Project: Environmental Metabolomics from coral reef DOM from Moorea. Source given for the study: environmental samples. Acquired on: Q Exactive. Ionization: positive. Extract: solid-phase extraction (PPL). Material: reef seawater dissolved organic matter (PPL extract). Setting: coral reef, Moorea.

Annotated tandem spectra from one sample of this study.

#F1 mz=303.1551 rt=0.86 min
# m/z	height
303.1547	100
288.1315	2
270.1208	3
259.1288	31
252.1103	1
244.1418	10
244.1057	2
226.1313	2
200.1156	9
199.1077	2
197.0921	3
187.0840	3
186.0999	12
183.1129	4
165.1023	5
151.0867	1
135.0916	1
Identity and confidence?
Likely formula C13H22N2O6 ([M+H]+, ion C13H23N2O6+). Likely class: Carboxylic acids and derivatives. (p = 1.00).
Peaks: m/z 151.0867 C8H11N2O+ (C5H12O5 lost) | m/z 165.1023 C9H13N2O+ (C4H10O5 lost) | m/z 183.1129 C9H15N2O2+ (C4H8O4 lost) | m/z 197.0921 C9H13N2O3+ (C4H10O3 lost) | m/z 199.1077 C9H15N2O3+ (C4H8O3 lost) | m/z 259.1288 C11H19N2O5+ (C2H4O lost) | m/z 303.1547 precursor
Ranked candidates for C13H22N2O6 [M+H]+: CN=C1CC(O)(CO)CC(NC(C(=O)O)C(C)O)=C1OC (0.39) | COC1=C(NCC(C)O)CC(O)(CO)CC1=NCC(=O)O (0.14) | Palythinol, COC1=C(NC(C)CO)CC(O)(CO)CC1=NCC(=O)O (0.10) | none of these (0.37)

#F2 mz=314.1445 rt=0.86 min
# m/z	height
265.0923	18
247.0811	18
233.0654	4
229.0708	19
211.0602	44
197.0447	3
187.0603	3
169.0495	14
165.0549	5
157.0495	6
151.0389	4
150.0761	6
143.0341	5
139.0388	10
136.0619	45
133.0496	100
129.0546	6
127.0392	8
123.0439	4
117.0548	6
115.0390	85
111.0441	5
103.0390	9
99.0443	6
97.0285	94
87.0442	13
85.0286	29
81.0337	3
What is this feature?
Likely formula C11H20O9 ([M+NH4]+, ion C11H24NO9+). Likely class: Organooxygen compounds. (p = 0.98).
Peaks: m/z 85.0286 C4H5O2+ | m/z 87.0442 C4H7O2+ | m/z 97.0285 C5H5O2+ | m/z 99.0443 C5H7O2+ | m/z 103.0390 C4H7O3+ | m/z 111.0441 C6H7O2+ | m/z 115.0390 C5H7O3+ (C6H17NO6 lost) | m/z 117.0548 C5H9O3+ (C6H15NO6 lost) | m/z 127.0392 C6H7O3+ (C5H17NO6 lost) | m/z 129.0546 C6H9O3+ (C5H15NO6 lost) | m/z 133.0496 C5H9O4+ (C6H15NO5 lost) | m/z 139.0388 C7H7O3+ (C4H17NO6 lost) | m/z 143.0341 C6H7O4+ (C5H17NO5 lost) | m/z 150.0761 C5H12NO4+ (C6H12O5 lost) | m/z 151.0389 C8H7O3+ (C3H17NO6 lost) | m/z 157.0495 C7H9O4+ (C4H15NO5 lost) | m/z 165.0549 C9H9O3+ (C2H15NO6 lost) | m/z 169.0495 C8H9O4+ (C3H15NO5 lost) | m/z 211.0602 C10H11O5+ (CH13NO4 lost) | m/z 229.0708 C10H13O6+ (CH11NO3 lost) | m/z 247.0811 C10H15O7+ (CH9NO2 lost) | m/z 265.0923 C10H17O8+ (CH7NO lost)

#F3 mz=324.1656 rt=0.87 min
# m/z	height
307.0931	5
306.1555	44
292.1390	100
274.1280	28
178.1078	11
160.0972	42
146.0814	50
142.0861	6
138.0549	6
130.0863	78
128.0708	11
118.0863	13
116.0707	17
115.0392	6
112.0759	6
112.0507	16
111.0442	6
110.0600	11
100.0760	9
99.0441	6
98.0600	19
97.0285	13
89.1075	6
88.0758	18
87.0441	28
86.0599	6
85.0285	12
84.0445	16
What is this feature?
Composition C13H26NO8+; not identified further. Likely class: Organooxygen compounds. (p = 1.00).
Peaks: m/z 84.0445 C4H6NO+ | m/z 85.0285 C4H5O2+ | m/z 86.0599 C4H8NO+ | m/z 87.0441 C4H7O2+ | m/z 88.0758 C4H10NO+ | m/z 97.0285 C5H5O2+ | m/z 98.0600 C5H8NO+ | m/z 99.0441 C5H7O2+ | m/z 100.0760 C5H10NO+ | m/z 110.0600 C6H8NO+ | m/z 111.0442 C6H7O2+ | m/z 112.0759 C6H10NO+ | m/z 115.0392 C5H7O3+ | m/z 116.0707 C5H10NO2+ | m/z 118.0863 C5H12NO2+ | m/z 128.0708 C6H10NO2+ (C7H16O6 lost) | m/z 130.0863 C6H12NO2+ (C7H14O6 lost) | m/z 138.0549 C7H8NO2+ (C6H18O6 lost) | m/z 142.0861 C7H12NO2+ (C6H14O6 lost) | m/z 146.0814 C6H12NO3+ (C7H14O5 lost) | m/z 160.0972 C7H14NO3+ (C6H12O5 lost) | m/z 178.1078 C7H16NO4+ (C6H10O4 lost) | m/z 274.1280 C12H20NO6+ (CH6O2 lost) | m/z 292.1390 C12H22NO7+ (CH4O lost) | m/z 306.1555 C13H24NO7+ (H2O lost)

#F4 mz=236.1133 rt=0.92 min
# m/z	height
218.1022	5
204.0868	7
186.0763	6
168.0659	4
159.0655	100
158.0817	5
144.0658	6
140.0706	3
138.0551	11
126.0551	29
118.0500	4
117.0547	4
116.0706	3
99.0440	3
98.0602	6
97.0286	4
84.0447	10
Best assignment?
Likely formula C9H17NO6 ([M+H]+, ion C9H18NO6+). (p = 0.90).
Peaks: m/z 84.0447 C4H6NO+ (C5H12O5 lost) | m/z 98.0602 C5H8NO+ (C4H10O5 lost) | m/z 117.0547 C5H9O3+ (C4H9NO3 lost) | m/z 126.0551 C6H8NO2+ (C3H10O4 lost) | m/z 138.0551 C7H8NO2+ (C2H10O4 lost) | m/z 144.0658 C6H10NO3+ (C3H8O3 lost) | m/z 158.0817 C7H12NO3+ (C2H6O3 lost) | m/z 159.0655 C7H11O4+ (C2H7NO2 lost) | m/z 168.0659 C8H10NO3+ (CH8O3 lost) | m/z 186.0763 C8H12NO4+ (CH6O2 lost) | m/z 204.0868 C8H14NO5+ (CH4O lost) | m/z 218.1022 C9H16NO5+ (H2O lost)

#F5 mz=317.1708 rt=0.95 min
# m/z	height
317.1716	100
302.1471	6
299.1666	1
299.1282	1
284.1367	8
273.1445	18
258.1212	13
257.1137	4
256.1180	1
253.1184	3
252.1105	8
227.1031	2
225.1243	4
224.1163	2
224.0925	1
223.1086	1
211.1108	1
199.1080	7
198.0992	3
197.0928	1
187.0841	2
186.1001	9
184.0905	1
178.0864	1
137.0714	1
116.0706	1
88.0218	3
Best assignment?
Likely formula C14H24N2O6 ([M+H]+, ion C14H25N2O6+). Likely class: Carboxylic acids and derivatives. (p = 0.99).
Peaks: m/z 116.0706 C5H10NO2+ | m/z 137.0714 C7H9N2O+ (C7H16O5 lost) | m/z 197.0928 C9H13N2O3+ (C5H12O3 lost) | m/z 198.0992 C9H14N2O3+• | m/z 199.1080 C9H15N2O3+ (C5H10O3 lost) | m/z 223.1086 C11H15N2O3+ (C3H10O3 lost) | m/z 224.0925 C11H14NO4+ (C3H11NO2 lost) | m/z 224.1163 C11H16N2O3+• | m/z 225.1243 C11H17N2O3+ (C3H8O3 lost) | m/z 227.1031 C10H15N2O4+ (C4H10O2 lost) | m/z 252.1105 C12H16N2O4+• | m/z 253.1184 C12H17N2O4+ (C2H8O2 lost) | m/z 256.1180 C12H18NO5+ (C2H7NO lost) | m/z 257.1137 C11H17N2O5+ (C3H8O lost) | m/z 258.1212 C11H18N2O5+• | m/z 273.1445 C12H21N2O5+ (C2H4O lost) | m/z 284.1367 C13H20N2O5+• | m/z 302.1471 C13H22N2O6+• | m/z 317.1716 precursor

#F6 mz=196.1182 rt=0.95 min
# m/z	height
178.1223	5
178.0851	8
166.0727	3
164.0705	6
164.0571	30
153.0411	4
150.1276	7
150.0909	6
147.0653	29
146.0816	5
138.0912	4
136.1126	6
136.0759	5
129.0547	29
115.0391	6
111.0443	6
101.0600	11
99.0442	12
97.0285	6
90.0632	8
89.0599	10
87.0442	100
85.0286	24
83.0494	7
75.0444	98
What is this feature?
Likely formula C7H14O5 ([M+NH4]+, ion C7H18NO5+). Likely class: Organooxygen compounds. (p = 0.95).
Peaks: m/z 75.0444 C3H7O2+ (C4H11NO3 lost) | m/z 83.0494 C5H7O+ (C2H11NO4 lost) | m/z 85.0286 C4H5O2+ (C3H13NO3 lost) | m/z 87.0442 C4H7O2+ (C3H11NO3 lost) | m/z 89.0599 C4H9O2+ (C3H9NO3 lost) | m/z 97.0285 C5H5O2+ (C2H13NO3 lost) | m/z 99.0442 C5H7O2+ (C2H11NO3 lost) | m/z 101.0600 C5H9O2+ (C2H9NO3 lost) | m/z 111.0443 C6H7O2+ (CH11NO3 lost) | m/z 115.0391 C5H7O3+ (C2H11NO2 lost) | m/z 129.0547 C6H9O3+ (CH9NO2 lost) | m/z 147.0653 C6H11O4+ (CH7NO lost)
Ranked candidates for C7H14O5 [M+NH4]+: 2-(dimethoxymethyl)oxolane-3,4-diol, COC(OC)C1OCC(O)C1O (0.04) | 5-(hydroxymethyl)-2,4-dimethoxyoxolan-3-ol, COC1OC(CO)C(OC)C1O (0.03) | 2-(hydroxymethyl)-4,5-dimethoxyoxolan-3-ol, COC1OC(CO)C(O)C1OC (0.03) | none of these (0.90)

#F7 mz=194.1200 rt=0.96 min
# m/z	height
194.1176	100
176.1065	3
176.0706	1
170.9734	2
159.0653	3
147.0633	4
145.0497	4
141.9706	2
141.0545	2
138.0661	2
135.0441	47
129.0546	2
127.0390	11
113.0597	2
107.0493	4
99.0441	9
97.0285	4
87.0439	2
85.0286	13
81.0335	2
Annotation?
Composition C11H16NO2+; not identified further. (p = 0.91).
Peaks: m/z 85.0286 C4H5O2+ (C7H11N lost) | m/z 97.0285 C5H5O2+ (C6H11N lost) | m/z 99.0441 C5H7O2+ (C6H9N lost) | m/z 107.0493 C7H7O+ (C4H9NO lost) | m/z 113.0597 C6H9O2+ (C5H7N lost) | m/z 135.0441 C8H7O2+ (C3H9N lost) | m/z 176.1065 C11H14NO+ (H2O lost) | m/z 194.1176 precursor

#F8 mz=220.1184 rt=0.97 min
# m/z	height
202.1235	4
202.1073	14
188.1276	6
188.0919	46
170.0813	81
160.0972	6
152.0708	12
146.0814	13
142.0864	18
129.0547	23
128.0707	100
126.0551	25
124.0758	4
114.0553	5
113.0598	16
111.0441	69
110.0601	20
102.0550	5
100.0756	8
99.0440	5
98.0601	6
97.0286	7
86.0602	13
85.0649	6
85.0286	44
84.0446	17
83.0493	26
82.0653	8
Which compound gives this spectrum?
Likely formula C9H17NO5 ([M+H]+, ion C9H18NO5+). Likely class: Organooxygen compounds. (p = 0.99).
Peaks: m/z 82.0653 C5H8N+ (C4H10O5 lost) | m/z 83.0493 C5H7O+ (C4H11NO4 lost) | m/z 84.0446 C4H6NO+ (C5H12O4 lost) | m/z 85.0286 C4H5O2+ (C5H13NO3 lost) | m/z 85.0649 C5H9O+ (C4H9NO4 lost) | m/z 86.0602 C4H8NO+ (C5H10O4 lost) | m/z 97.0286 C5H5O2+ (C4H13NO3 lost) | m/z 98.0601 C5H8NO+ (C4H10O4 lost) | m/z 99.0440 C5H7O2+ (C4H11NO3 lost) | m/z 100.0756 C5H10NO+ (C4H8O4 lost) | m/z 102.0550 C4H8NO2+ (C5H10O3 lost) | m/z 110.0601 C6H8NO+ (C3H10O4 lost) | m/z 111.0441 C6H7O2+ (C3H11NO3 lost) | m/z 113.0598 C6H9O2+ (C3H9NO3 lost) | m/z 114.0553 C5H8NO2+ (C4H10O3 lost) | m/z 124.0758 C7H10NO+ (C2H8O4 lost) | m/z 126.0551 C6H8NO2+ (C3H10O3 lost) | m/z 128.0707 C6H10NO2+ (C3H8O3 lost) | m/z 129.0547 C6H9O3+ (C3H9NO2 lost) | m/z 142.0864 C7H12NO2+ (C2H6O3 lost) | m/z 146.0814 C6H12NO3+ (C3H6O2 lost) | m/z 152.0708 C8H10NO2+ (CH8O3 lost) | m/z 160.0972 C7H14NO3+ (C2H4O2 lost) | m/z 170.0813 C8H12NO3+ (CH6O2 lost) | m/z 188.0919 C8H14NO4+ (CH4O lost) | m/z 202.1073 C9H16NO4+ (H2O lost)

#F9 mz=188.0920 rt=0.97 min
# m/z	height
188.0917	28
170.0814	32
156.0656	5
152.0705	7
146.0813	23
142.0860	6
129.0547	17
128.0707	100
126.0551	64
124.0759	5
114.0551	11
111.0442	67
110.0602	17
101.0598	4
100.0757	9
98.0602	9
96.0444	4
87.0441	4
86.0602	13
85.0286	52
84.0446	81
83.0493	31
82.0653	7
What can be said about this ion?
Composition C8H14NO4+; not identified further. Likely class: Organooxygen compounds. May be an in-source fragment. (p = 1.00).
Peaks: m/z 82.0653 C5H8N+ (C3H6O4 lost) | m/z 83.0493 C5H7O+ (C3H7NO3 lost) | m/z 84.0446 C4H6NO+ (C4H8O3 lost) | m/z 85.0286 C4H5O2+ (C4H9NO2 lost) | m/z 86.0602 C4H8NO+ (C4H6O3 lost) | m/z 98.0602 C5H8NO+ (C3H6O3 lost) | m/z 100.0757 C5H10NO+ (C3H4O3 lost) | m/z 110.0602 C6H8NO+ (C2H6O3 lost) | m/z 111.0442 C6H7O2+ (C2H7NO2 lost) | m/z 114.0551 C5H8NO2+ (C3H6O2 lost) | m/z 124.0759 C7H10NO+ (CH2O2 + H2O lost) | m/z 126.0551 C6H8NO2+ (C2H6O2 lost) | m/z 128.0707 C6H10NO2+ (C2H4O2 lost) | m/z 129.0547 C6H9O3+ (C2H5NO lost) | m/z 142.0860 C7H12NO2+ (CH2O2 lost) | m/z 146.0813 C6H12NO3+ (C2H2O lost) | m/z 152.0705 C8H10NO2+ (2 H2O lost) | m/z 156.0656 C7H10NO3+ (CH4O lost) | m/z 170.0814 C8H12NO3+ (H2O lost) | m/z 188.0917 precursor

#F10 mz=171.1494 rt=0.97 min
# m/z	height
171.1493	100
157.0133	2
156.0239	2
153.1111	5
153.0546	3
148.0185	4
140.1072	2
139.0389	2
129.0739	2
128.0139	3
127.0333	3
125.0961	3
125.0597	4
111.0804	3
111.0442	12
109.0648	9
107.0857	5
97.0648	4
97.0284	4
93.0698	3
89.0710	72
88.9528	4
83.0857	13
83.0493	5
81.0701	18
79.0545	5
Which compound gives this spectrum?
Likely formula C9H18N2O ([M+H]+, ion C9H19N2O+). (p = 0.93).
Peaks: m/z 79.0545 C6H7+ (C3H12N2O lost) | m/z 81.0701 C6H9+ (C3H10N2O lost) | m/z 83.0493 C5H7O+ (C4H12N2 lost) | m/z 83.0857 C6H11+ (C3H8N2O lost) | m/z 89.0710 C3H9N2O+ (C6H10 lost) | m/z 93.0698 C7H9+ (C2H10N2O lost) | m/z 97.0648 C6H9O+ (C3H10N2 lost) | m/z 107.0857 C8H11+ (CH8N2O lost) | m/z 125.0961 C8H13O+ (CH6N2 lost) | m/z 171.1493 precursor

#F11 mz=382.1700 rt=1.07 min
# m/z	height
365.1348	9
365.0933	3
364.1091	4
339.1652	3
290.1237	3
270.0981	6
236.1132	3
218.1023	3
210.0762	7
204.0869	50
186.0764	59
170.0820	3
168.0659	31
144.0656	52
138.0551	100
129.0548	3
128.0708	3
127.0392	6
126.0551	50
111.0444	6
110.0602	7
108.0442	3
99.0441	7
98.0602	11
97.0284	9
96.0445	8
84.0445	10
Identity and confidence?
Likely formula C15H27NO10 ([M+H]+, ion C15H28NO10+). Likely class: Organooxygen compounds. (p = 0.99).
Peaks: m/z 84.0445 C4H6NO+ | m/z 96.0445 C5H6NO+ | m/z 97.0284 C5H5O2+ | m/z 98.0602 C5H8NO+ | m/z 99.0441 C5H7O2+ | m/z 110.0602 C6H8NO+ | m/z 111.0444 C6H7O2+ | m/z 126.0551 C6H8NO2+ | m/z 127.0392 C6H7O3+ | m/z 138.0551 C7H8NO2+ | m/z 144.0656 C6H10NO3+ | m/z 168.0659 C8H10NO3+ | m/z 186.0764 C8H12NO4+ (C7H16O6 lost) | m/z 204.0869 C8H14NO5+ (C7H14O5 lost) | m/z 210.0762 C10H12NO4+ (C5H16O6 lost) | m/z 270.0981 C12H16NO6+ (C3H12O4 lost)

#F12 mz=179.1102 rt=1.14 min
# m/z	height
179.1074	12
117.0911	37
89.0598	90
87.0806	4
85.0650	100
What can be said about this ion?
Formula only (level 4): C8H18O2S, [M+H]+.
Peaks: m/z 85.0650 C5H9O+ (C3H10OS lost) | m/z 87.0806 C5H11O+ (C3H8OS lost) | m/z 117.0911 C6H13O2+ (C2H6S lost)

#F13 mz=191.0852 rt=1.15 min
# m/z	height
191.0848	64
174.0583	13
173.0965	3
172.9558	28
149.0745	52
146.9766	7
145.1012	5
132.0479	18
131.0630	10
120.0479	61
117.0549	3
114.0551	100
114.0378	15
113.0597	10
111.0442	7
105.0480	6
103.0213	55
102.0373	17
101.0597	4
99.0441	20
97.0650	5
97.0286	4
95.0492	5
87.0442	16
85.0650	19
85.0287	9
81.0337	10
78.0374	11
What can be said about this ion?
Likely formula C7H14N2O2S ([M+H]+, ion C7H15N2O2S+). Likely class: Carboxylic acids and derivatives. (p = 0.86).
Peaks: m/z 78.0374 C2H8NS+ (C5H7NO2 lost) | m/z 81.0337 C5H5O+ (C2H10N2OS lost) | m/z 85.0287 C4H5O2+ (C3H10N2S lost) | m/z 85.0650 C5H9O+ (C2H6N2OS lost) | m/z 87.0442 C4H7O2+ (C3H8N2S lost) | m/z 95.0492 C6H7O+ (CH8N2OS lost) | m/z 97.0650 C6H9O+ (CH6N2OS lost) | m/z 99.0441 C5H7O2+ (C2H8N2S lost) | m/z 102.0373 C4H8NS+ (C3H7NO2 lost) | m/z 103.0213 C4H7OS+ (C3H8N2O lost) | m/z 105.0480 C3H9N2S+ (C4H6O2 lost) | m/z 111.0442 C6H7O2+ (CH8N2S lost) | m/z 113.0597 C6H9O2+ (CH6N2S lost) | m/z 114.0378 C5H8NS+ (C2H7NO2 lost) | m/z 114.0551 C5H8NO2+ (C2H7NS lost) | m/z 120.0479 C4H10NOS+ (C3H5NO lost) | m/z 131.0630 C5H11N2S+ (C2H4O2 lost) | m/z 132.0479 C5H10NOS+ (C2H5NO lost) | m/z 149.0745 C5H13N2OS+ (C2H2O lost) | m/z 174.0583 C7H12NO2S+ (NH3 lost) | m/z 191.0848 precursor
Ranked candidates for C7H14N2O2S [M+H]+: S-[2-(3-aminopropanoylamino)ethyl] ethanethioate, CC(=O)SCCNC(=O)CCN (0.27) | CC(=O)NCCC(=O)SCCN (in silico) (0.04) | none of these (0.69)

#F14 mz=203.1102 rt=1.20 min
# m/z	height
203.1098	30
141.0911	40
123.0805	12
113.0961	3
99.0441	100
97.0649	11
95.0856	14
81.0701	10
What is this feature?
Tentative composition C10H19O2S+. (p = 0.82).
Peaks: m/z 81.0701 C6H9+ (C4H10O2S lost) | m/z 95.0856 C7H11+ (C3H8O2S lost) | m/z 97.0649 C6H9O+ (C4H10OS lost) | m/z 99.0441 C5H7O2+ (C5H12S lost) | m/z 123.0805 C8H11O+ (C2H8OS lost) | m/z 141.0911 C8H13O2+ (C2H6S lost) | m/z 203.1098 precursor

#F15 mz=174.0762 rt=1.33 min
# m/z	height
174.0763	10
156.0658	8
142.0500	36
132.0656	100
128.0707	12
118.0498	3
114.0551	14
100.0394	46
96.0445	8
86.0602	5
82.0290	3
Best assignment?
Likely formula C7H11NO4 ([M+H]+, ion C7H12NO4+). (p = 0.90).
Peaks: m/z 86.0602 C4H8NO+ (C3H4O3 lost) | m/z 96.0445 C5H6NO+ (C2H6O3 lost) | m/z 100.0394 C4H6NO2+ (C3H6O2 lost) | m/z 114.0551 C5H8NO2+ (C2H4O2 lost) | m/z 128.0707 C6H10NO2+ (CH2O2 lost) | m/z 132.0656 C5H10NO3+ (C2H2O lost) | m/z 142.0500 C6H8NO3+ (CH4O lost) | m/z 156.0658 C7H10NO3+ (H2O lost) | m/z 174.0763 precursor

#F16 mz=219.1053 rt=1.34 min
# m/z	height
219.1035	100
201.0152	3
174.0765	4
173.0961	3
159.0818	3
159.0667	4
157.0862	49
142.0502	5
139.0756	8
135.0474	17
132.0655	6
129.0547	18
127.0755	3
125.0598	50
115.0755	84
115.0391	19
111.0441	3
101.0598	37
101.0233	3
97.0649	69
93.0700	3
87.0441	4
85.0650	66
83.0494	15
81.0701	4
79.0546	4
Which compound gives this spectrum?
Unknown.

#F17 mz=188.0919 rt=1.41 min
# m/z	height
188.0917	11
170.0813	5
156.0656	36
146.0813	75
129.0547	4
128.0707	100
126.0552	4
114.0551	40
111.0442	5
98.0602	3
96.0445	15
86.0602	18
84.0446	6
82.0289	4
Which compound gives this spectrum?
Composition C8H14NO4+; not identified further. Likely class: Organooxygen compounds. (p = 1.00).
Peaks: m/z 82.0289 C4H4NO+ (C4H10O3 lost) | m/z 84.0446 C4H6NO+ (C4H8O3 lost) | m/z 86.0602 C4H8NO+ (C4H6O3 lost) | m/z 96.0445 C5H6NO+ (C3H8O3 lost) | m/z 111.0442 C6H7O2+ (C2H7NO2 lost) | m/z 114.0551 C5H8NO2+ (C3H6O2 lost) | m/z 126.0552 C6H8NO2+ (C2H6O2 lost) | m/z 128.0707 C6H10NO2+ (C2H4O2 lost) | m/z 129.0547 C6H9O3+ (C2H5NO lost) | m/z 146.0813 C6H12NO3+ (C2H2O lost) | m/z 156.0656 C7H10NO3+ (CH4O lost) | m/z 170.0813 C8H12NO3+ (H2O lost) | m/z 188.0917 precursor

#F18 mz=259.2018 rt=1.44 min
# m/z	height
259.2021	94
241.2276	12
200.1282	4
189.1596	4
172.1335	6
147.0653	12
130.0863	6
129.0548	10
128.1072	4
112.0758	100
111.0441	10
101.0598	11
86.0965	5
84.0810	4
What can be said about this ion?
Tentative composition C13H27N2O3+. (p = 0.84).
Peaks: m/z 86.0965 C5H12N+ (C8H15NO3 lost) | m/z 101.0598 C5H9O2+ (C8H18N2O lost) | m/z 111.0441 C6H7O2+ (C7H20N2O lost) | m/z 112.0758 C6H10NO+ (C7H17NO2 lost) | m/z 129.0548 C6H9O3+ (C7H18N2 lost) | m/z 130.0863 C6H12NO2+ (C7H15NO lost) | m/z 172.1335 C9H18NO2+ (C4H9NO lost) | m/z 200.1282 C10H18NO3+ (C3H9N lost) | m/z 259.2021 precursor

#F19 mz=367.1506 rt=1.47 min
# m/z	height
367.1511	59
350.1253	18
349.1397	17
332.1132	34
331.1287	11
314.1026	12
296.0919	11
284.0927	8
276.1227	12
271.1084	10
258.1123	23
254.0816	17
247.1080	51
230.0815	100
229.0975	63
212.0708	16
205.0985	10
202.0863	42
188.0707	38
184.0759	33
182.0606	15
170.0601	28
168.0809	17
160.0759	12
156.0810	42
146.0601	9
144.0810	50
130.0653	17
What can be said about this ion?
Best formula C17H22N2O7 as [M+H]+; not identified further.
Peaks: m/z 130.0653 C9H8N+ | m/z 144.0810 C10H10N+ | m/z 146.0601 C9H8NO+ | m/z 156.0810 C11H10N+ | m/z 160.0759 C10H10NO+ | m/z 168.0809 C12H10N+ (C5H13NO7 lost) | m/z 170.0601 C11H8NO+ (C6H15NO6 lost) | m/z 182.0606 C12H8NO+ (C5H15NO6 lost) | m/z 184.0759 C12H10NO+ (C5H13NO6 lost) | m/z 188.0707 C11H10NO2+ (C6H13NO5 lost) | m/z 202.0863 C12H12NO2+ (C5H11NO5 lost) | m/z 229.0975 C13H13N2O2+ (C4H10O5 lost) | m/z 230.0815 C13H12NO3+ (C4H11NO4 lost) | m/z 247.1080 C13H15N2O3+ (C4H8O4 lost) | m/z 254.0816 C15H12NO3+ (C2H11NO4 lost) | m/z 258.1123 C15H16NO3+ (C2H7NO4 lost) | m/z 271.1084 C15H15N2O3+ (C2H8O4 lost) | m/z 276.1227 C15H18NO4+ (C2H5NO3 lost) | m/z 284.0927 C16H14NO4+ (CH9NO3 lost) | m/z 296.0919 C17H14NO4+ (H9NO3 lost) | m/z 314.1026 C17H16NO5+ (2 H2O + NH3 lost) | m/z 331.1287 C17H19N2O5+ (2 H2O lost) | m/z 332.1132 C17H18NO6+ (H2O + NH3 lost) | m/z 349.1397 C17H21N2O6+ (H2O lost) | m/z 367.1511 precursor

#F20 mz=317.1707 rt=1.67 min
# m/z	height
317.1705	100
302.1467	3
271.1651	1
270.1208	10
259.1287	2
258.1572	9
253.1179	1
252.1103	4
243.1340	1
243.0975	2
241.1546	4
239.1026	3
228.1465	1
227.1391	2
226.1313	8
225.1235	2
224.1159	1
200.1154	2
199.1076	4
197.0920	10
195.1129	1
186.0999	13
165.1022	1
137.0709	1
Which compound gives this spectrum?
Likely formula C14H24N2O6 ([M+H]+, ion C14H25N2O6+). Likely class: Carboxylic acids and derivatives. (p = 1.00).
Peaks: m/z 137.0709 C7H9N2O+ (C7H16O5 lost) | m/z 195.1129 C10H15N2O2+ (C4H10O4 lost) | m/z 197.0920 C9H13N2O3+ (C5H12O3 lost) | m/z 199.1076 C9H15N2O3+ (C5H10O3 lost) | m/z 225.1235 C11H17N2O3+ (C3H8O3 lost) | m/z 226.1313 C11H18N2O3+• | m/z 227.1391 C11H19N2O3+ (C3H6O3 lost) | m/z 239.1026 C11H15N2O4+ (C3H10O2 lost) | m/z 241.1546 C12H21N2O3+ (C2H4O3 lost) | m/z 243.0975 C10H15N2O5+ (C4H10O lost) | m/z 243.1340 C11H19N2O4+ (C3H6O2 lost) | m/z 252.1103 C12H16N2O4+• | m/z 253.1179 C12H17N2O4+ (C2H8O2 lost) | m/z 259.1287 C11H19N2O5+ (C3H6O lost) | m/z 270.1208 C12H18N2O5+• | m/z 271.1651 C13H23N2O4+ (CH2O2 lost) | m/z 302.1467 C13H22N2O6+• | m/z 317.1705 precursor

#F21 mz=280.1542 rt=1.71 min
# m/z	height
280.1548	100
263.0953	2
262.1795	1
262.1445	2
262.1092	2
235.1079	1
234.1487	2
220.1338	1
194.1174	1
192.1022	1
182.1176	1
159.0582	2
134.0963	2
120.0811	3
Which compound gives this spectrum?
Tentative composition C15H22NO4+. (p = 0.78).
Peaks: m/z 120.0811 C8H10N+ (C7H12O4 lost) | m/z 134.0963 C9H12N+ (C6H10O4 lost) | m/z 182.1176 C10H16NO2+ (C5H6O2 lost) | m/z 192.1022 C11H14NO2+ (C4H8O2 lost) | m/z 194.1174 C11H16NO2+ (C4H6O2 lost) | m/z 220.1338 C13H18NO2+ (C2H4O2 lost) | m/z 234.1487 C14H20NO2+ (CH2O2 lost) | m/z 262.1445 C15H20NO3+ (H2O lost) | m/z 280.1548 precursor

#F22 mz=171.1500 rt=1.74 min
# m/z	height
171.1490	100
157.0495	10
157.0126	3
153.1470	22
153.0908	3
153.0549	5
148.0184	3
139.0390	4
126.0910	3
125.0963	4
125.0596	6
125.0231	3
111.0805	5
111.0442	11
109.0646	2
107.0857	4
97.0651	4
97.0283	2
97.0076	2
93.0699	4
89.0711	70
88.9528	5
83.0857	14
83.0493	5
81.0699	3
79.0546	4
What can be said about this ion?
Likely formula C9H18N2O ([M+H]+, ion C9H19N2O+). (p = 0.93).
Peaks: m/z 79.0546 C6H7+ (C3H12N2O lost) | m/z 81.0699 C6H9+ (C3H10N2O lost) | m/z 83.0493 C5H7O+ (C4H12N2 lost) | m/z 83.0857 C6H11+ (C3H8N2O lost) | m/z 89.0711 C3H9N2O+ (C6H10 lost) | m/z 93.0699 C7H9+ (C2H10N2O lost) | m/z 97.0651 C6H9O+ (C3H10N2 lost) | m/z 107.0857 C8H11+ (CH8N2O lost) | m/z 111.0805 C7H11O+ (C2H8N2 lost) | m/z 125.0963 C8H13O+ (CH6N2 lost) | m/z 171.1490 precursor
